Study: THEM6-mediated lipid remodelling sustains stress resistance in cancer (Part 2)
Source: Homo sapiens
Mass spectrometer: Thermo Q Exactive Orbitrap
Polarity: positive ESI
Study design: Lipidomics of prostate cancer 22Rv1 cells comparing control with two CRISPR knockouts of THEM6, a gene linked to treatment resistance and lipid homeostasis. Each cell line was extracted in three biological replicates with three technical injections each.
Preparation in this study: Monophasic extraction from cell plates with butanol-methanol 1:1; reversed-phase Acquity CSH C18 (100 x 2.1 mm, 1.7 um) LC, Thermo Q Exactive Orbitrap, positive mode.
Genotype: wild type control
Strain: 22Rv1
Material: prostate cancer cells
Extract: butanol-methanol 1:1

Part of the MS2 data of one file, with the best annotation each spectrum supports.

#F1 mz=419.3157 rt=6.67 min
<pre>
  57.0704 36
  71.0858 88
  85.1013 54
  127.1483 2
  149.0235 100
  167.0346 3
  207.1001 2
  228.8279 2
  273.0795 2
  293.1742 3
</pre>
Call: Ion C26H43O4+; neutral C26H42O4, RDBE 6; structure open.
Peak assignments: 149.0235 C8H5O3+; 85.1013 C6H13+; 71.0858 C5H11+; 57.0704 C4H9+

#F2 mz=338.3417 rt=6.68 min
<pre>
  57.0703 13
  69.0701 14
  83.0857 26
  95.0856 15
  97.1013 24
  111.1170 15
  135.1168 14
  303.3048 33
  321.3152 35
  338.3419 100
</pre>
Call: [M+H]+ of FA 22:1 amide, C22H43NO; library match, given at the level the spectrum supports. Belongs to fatty acid amide.
Peak assignments: 338.3419 C22H44NO+ (precursor); 321.3152 C22H41O+ (NH3 lost); 303.3048 C22H39+ (H2O + NH3 lost); 135.1168 C10H15+; 111.1170 C8H15+; 97.1013 C7H13+; 95.0856 C7H11+; 83.0857 C6H11+; 69.0701 C5H9+; 57.0703 C4H9+

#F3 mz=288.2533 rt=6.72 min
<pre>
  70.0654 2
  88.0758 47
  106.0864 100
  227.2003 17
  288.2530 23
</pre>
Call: [M+H]+ of C16H33NO3: Lauryl diethanolamide, CCCCCCCCCCCC(=O)N(CCO)CCO, or an isomer much like it. Class: Fatty Acyls. Estimated probability 0.99.
Peak assignments: 288.2530 C16H34NO3+ (precursor); 227.2003 C14H27O2+ (C2H7NO lost); 106.0864 C4H12NO2+ (C12H22O lost); 88.0758 C4H10NO+
Possible structures for C16H33NO3 [M+H]+ (probability): Lauryl diethanolamide, CCCCCCCCCCCC(=O)N(CCO)CCO 16%; none of these 84%

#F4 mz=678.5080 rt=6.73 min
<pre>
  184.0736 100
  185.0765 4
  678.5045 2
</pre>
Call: Ion C36H73NO8P+, likely [M+H]+ of C36H72NO8P; structure open. Class: Glycerophospholipids. Estimated probability 1.00.
Peak assignments: 678.5045 C36H73NO8P+ (precursor); 184.0736 C5H15NO4P+

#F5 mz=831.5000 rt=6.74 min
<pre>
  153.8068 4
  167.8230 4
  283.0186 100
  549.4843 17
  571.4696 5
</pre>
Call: Ion C41H77NaO13P+, likely [M+Na]+ of C41H77O13P; structure open. Class: Glycerophospholipids. Estimated probability 0.99.
Peak assignments: 571.4696 C35H64NaO4+; 549.4843 C33H66NaO4+; 283.0186 C6H13NaO9P+

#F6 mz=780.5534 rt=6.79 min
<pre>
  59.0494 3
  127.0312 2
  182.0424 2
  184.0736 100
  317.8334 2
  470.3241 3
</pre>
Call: Level 3: PC 36:5 | C44H78NO8P | [M+H]+.
Peak assignments: 184.0736 C5H15NO4P+

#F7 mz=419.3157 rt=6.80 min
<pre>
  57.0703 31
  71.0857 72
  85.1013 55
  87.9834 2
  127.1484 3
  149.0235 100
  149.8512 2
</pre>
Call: Precursor ion composition C26H43O4+; no structure assigned.
Peak assignments: 149.0235 C8H5O3+; 85.1013 C6H13+; 71.0857 C5H11+; 57.0703 C4H9+

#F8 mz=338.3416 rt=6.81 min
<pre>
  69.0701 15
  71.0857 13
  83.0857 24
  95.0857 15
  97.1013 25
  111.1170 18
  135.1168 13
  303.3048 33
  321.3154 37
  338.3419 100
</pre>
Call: C22H43NO, seen as [M+H]+: FA 22:1 amide. (fatty acid amide).
Peak assignments: 338.3419 C22H44NO+ (precursor); 321.3154 C22H41O+ (NH3 lost); 303.3048 C22H39+ (H2O + NH3 lost); 135.1168 C10H15+; 111.1170 C8H15+; 97.1013 C7H13+; 95.0857 C7H11+; 83.0857 C6H11+; 71.0857 C5H11+; 69.0701 C5H9+

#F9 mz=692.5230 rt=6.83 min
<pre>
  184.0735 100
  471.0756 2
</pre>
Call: Level 3: PC 29:0 | C37H74NO8P | [M+H]+.
Peak assignments: 184.0735 C5H15NO4P+

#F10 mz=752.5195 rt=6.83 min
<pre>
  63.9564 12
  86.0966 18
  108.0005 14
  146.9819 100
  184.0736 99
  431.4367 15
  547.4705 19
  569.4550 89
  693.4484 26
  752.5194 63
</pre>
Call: Composition C40H76NNaO8P+; not identified further. Class: Glycerophospholipids. Estimated probability 0.98.
Peak assignments: 752.5194 C40H76NNaO8P+ (precursor); 693.4484 C37H67NaO8P+ (C3H9N lost); 146.9819 C2H5NaO4P+; 86.0966 C5H12N+

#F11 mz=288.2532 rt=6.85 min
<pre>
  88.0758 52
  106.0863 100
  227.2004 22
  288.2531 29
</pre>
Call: [M+H]+ of C16H33NO3: Lauryl diethanolamide, CCCCCCCCCCCC(=O)N(CCO)CCO, or an isomer much like it. Class: Fatty Acyls. Estimated probability 0.99.
Peak assignments: 288.2531 C16H34NO3+ (precursor); 227.2004 C14H27O2+ (C2H7NO lost); 106.0863 C4H12NO2+ (C12H22O lost); 88.0758 C4H10NO+
Possible structures for C16H33NO3 [M+H]+ (probability): Lauryl diethanolamide, CCCCCCCCCCCC(=O)N(CCO)CCO 16%; none of these 84%

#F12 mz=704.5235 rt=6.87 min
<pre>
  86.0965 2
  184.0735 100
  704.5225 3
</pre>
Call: Ion C38H75NO8P+, likely [M+H]+ of C38H74NO8P; structure open. Class: Glycerophospholipids. Estimated probability 1.00.
Peak assignments: 704.5225 C38H75NO8P+ (precursor); 184.0735 C5H15NO4P+

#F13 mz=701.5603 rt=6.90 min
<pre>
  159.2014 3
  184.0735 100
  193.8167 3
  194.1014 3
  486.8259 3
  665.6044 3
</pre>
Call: Lipid: SM 34:2;O2 (C39H77N2O6P, [M+H]+). Sum composition; the individual chains are not resolved.
Peak assignments: 184.0735 C5H15NO4P+

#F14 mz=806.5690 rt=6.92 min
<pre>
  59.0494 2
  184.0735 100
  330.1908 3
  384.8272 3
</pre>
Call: Ion C46H81NO8P+, likely [M+H]+ of C46H80NO8P; structure open. Class: Glycerophospholipids. Estimated probability 0.94.
Peak assignments: 184.0735 C5H15NO4P+

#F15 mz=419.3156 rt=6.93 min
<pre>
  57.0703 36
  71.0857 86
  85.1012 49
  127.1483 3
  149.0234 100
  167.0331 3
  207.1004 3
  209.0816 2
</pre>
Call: The ion is best explained as C26H43O4+.
Peak assignments: 149.0234 C8H5O3+; 85.1012 C6H13+; 71.0857 C5H11+; 57.0703 C4H9+

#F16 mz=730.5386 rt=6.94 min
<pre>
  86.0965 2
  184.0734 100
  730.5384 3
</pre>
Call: Composition C40H77NO8P+; not identified further. Class: Glycerophospholipids. Estimated probability 0.91.
Peak assignments: 730.5384 C40H77NO8P+ (precursor); 184.0734 C5H15NO4P+

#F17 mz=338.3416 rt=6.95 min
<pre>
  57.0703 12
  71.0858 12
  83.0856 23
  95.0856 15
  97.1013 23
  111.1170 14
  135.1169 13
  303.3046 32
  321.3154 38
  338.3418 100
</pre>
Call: Lipid FA 22:1 amide (C22H43NO, [M+H]+), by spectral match. (fatty acid amide).
Peak assignments: 338.3418 C22H44NO+ (precursor); 321.3154 C22H41O+ (NH3 lost); 303.3046 C22H39+ (H2O + NH3 lost); 135.1169 C10H15+; 111.1170 C8H15+; 97.1013 C7H13+; 95.0856 C7H11+; 83.0856 C6H11+; 71.0858 C5H11+; 57.0703 C4H9+

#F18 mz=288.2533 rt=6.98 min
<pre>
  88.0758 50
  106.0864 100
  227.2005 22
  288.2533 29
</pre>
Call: [M+H]+, C16H33NO3, CCCCCCCCCCCC(=O)N(CCO)CCO, Lauryl diethanolamide [level 2] Branching and double-bond position are not determined by this spectrum. Compound class: Fatty Acyls.
Peak assignments: 288.2533 C16H34NO3+ (precursor); 227.2005 C14H27O2+ (C2H7NO lost); 106.0864 C4H12NO2+ (C12H22O lost); 88.0758 C4H10NO+

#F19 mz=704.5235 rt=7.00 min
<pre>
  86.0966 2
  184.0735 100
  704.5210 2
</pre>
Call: Ion C38H75NO8P+, likely [M+H]+ of C38H74NO8P; structure open. Class: Glycerophospholipids. Estimated probability 1.00.
Peak assignments: 704.5210 C38H75NO8P+ (precursor); 184.0735 C5H15NO4P+

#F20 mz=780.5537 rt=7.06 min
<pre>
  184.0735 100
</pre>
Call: phosphatidylcholine; PC 36:5; C44H78NO8P; [M+H]+. Only the total of carbons and double bonds is known.
Peak assignments: 184.0735 C5H15NO4P+

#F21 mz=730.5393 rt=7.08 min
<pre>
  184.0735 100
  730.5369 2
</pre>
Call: Composition C40H77NO8P+; not identified further. Class: Glycerophospholipids. Estimated probability 0.91.
Peak assignments: 730.5369 C40H77NO8P+ (precursor); 184.0735 C5H15NO4P+

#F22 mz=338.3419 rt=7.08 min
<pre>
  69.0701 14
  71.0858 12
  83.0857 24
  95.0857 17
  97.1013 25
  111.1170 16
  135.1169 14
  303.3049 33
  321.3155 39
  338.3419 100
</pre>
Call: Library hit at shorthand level: FA 22:1 amide | C22H43NO | [M+H]+. Class: fatty acid amide.
Peak assignments: 338.3419 C22H44NO+ (precursor); 321.3155 C22H41O+ (NH3 lost); 303.3049 C22H39+ (H2O + NH3 lost); 135.1169 C10H15+; 111.1170 C8H15+; 97.1013 C7H13+; 95.0857 C7H11+; 83.0857 C6H11+; 71.0858 C5H11+; 69.0701 C5H9+

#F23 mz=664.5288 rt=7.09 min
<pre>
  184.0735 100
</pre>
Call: Level 3: PC O-28:0 | C36H74NO7P | [M+H]+.
Peak assignments: 184.0735 C5H15NO4P+

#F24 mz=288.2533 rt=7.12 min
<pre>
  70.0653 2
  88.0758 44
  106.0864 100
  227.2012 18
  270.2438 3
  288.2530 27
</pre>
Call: Neutral formula C16H33NO3 ([M+H]+); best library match Lauryl diethanolamide, SMILES CCCCCCCCCCCC(=O)N(CCO)CCO. Branching and double-bond position are not determined by this spectrum. (Lipids and lipid-like molecules / Fatty Acyls).
Peak assignments: 288.2530 C16H34NO3+ (precursor); 270.2438 C16H32NO2+ (H2O lost); 227.2012 C14H27O2+ (C2H7NO lost); 106.0864 C4H12NO2+ (C12H22O lost); 88.0758 C4H10NO+; 70.0653 C4H8N+

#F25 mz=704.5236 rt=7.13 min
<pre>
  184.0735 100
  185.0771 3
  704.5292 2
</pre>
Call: Lipid: PC 30:1 (C38H74NO8P, [M+H]+).
Peak assignments: 704.5292 C38H75NO8P+ (precursor); 184.0735 C5H15NO4P+

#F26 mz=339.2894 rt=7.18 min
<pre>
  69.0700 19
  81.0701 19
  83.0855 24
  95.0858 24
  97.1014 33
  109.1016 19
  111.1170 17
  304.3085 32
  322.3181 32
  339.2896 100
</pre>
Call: Composition C21H39O3+; not identified further. Class: Glycerolipids. May be an in-source fragment. Estimated probability 1.00.
Peak assignments: 339.2896 C21H39O3+ (precursor); 111.1170 C8H15+; 109.1016 C8H13+; 97.1014 C7H13+; 95.0858 C7H11+; 83.0855 C6H11+; 81.0701 C6H9+; 69.0700 C5H9+

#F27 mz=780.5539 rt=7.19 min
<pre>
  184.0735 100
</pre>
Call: [M+H]+ of PC 36:5, C44H78NO8P (rule-based lipid annotation).
Peak assignments: 184.0735 C5H15NO4P+

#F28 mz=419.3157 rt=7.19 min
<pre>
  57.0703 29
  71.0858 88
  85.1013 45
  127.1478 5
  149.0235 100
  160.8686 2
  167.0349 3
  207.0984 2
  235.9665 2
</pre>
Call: The ion is best explained as C26H43O4+.
Peak assignments: 149.0235 C8H5O3+; 127.1478 C9H19+; 85.1013 C6H13+; 71.0858 C5H11+; 57.0703 C4H9+

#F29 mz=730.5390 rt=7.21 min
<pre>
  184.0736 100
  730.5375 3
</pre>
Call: Composition C40H77NO8P+; not identified further. Class: Glycerophospholipids. Estimated probability 0.91.
Peak assignments: 730.5375 C40H77NO8P+ (precursor); 184.0736 C5H15NO4P+

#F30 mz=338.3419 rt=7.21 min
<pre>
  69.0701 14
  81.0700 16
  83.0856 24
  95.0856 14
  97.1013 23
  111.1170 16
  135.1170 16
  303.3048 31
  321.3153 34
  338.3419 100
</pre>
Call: C22H43NO, seen as [M+H]+: FA 22:1 amide. Class: fatty acid amide.
Peak assignments: 338.3419 C22H44NO+ (precursor); 321.3153 C22H41O+ (NH3 lost); 303.3048 C22H39+ (H2O + NH3 lost); 135.1170 C10H15+; 111.1170 C8H15+; 97.1013 C7H13+; 95.0856 C7H11+; 83.0856 C6H11+; 81.0700 C6H9+; 69.0701 C5H9+

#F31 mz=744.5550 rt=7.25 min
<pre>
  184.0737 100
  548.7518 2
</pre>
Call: Composition C41H79NO8P+; not identified further. Class: Glycerophospholipids. Estimated probability 0.93.
Peak assignments: 184.0737 C5H15NO4P+

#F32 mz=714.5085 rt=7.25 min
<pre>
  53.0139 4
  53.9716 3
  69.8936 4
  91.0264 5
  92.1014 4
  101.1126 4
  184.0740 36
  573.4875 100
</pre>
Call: Composition C39H73NO8P+; not identified further. Class: Glycerophospholipids. Estimated probability 0.95.
Peak assignments: 573.4875 C37H65O4+ (C2H8NO4P lost); 184.0740 C5H15NO4P+

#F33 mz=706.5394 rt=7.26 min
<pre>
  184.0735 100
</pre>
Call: [M+H]+ of PC 30:0, C38H76NO8P (rule-based lipid annotation).
Peak assignments: 184.0735 C5H15NO4P+

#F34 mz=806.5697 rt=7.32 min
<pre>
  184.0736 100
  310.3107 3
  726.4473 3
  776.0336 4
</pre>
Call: Ion C46H81NO8P+, likely [M+H]+ of C46H80NO8P; structure open. Class: Glycerophospholipids. Estimated probability 0.94.
Peak assignments: 184.0736 C5H15NO4P+

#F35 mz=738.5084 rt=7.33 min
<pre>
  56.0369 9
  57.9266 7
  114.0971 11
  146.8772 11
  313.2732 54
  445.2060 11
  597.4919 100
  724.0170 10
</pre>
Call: Lipid: PE 36:5 (C41H72NO8P, [M+H]+).
Peak assignments: 313.2732 C19H37O3+

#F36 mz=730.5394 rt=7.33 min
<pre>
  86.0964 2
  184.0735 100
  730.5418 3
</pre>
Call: Composition C40H77NO8P+; not identified further. Class: Glycerophospholipids. Estimated probability 0.91.
Peak assignments: 730.5418 C40H77NO8P+ (precursor); 184.0735 C5H15NO4P+

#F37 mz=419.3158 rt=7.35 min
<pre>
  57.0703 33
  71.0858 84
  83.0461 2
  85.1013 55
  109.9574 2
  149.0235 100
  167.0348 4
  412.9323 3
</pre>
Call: C26H43O4+ fits the precursor and fragments; [M+H]+ of C26H42O4. Structure not assigned.
Peak assignments: 149.0235 C8H5O3+; 85.1013 C6H13+; 71.0858 C5H11+; 57.0703 C4H9+

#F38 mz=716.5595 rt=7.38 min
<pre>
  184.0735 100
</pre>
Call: Lipid: PC O-32:2 (C40H78NO7P, [M+H]+).
Peak assignments: 184.0735 C5H15NO4P+
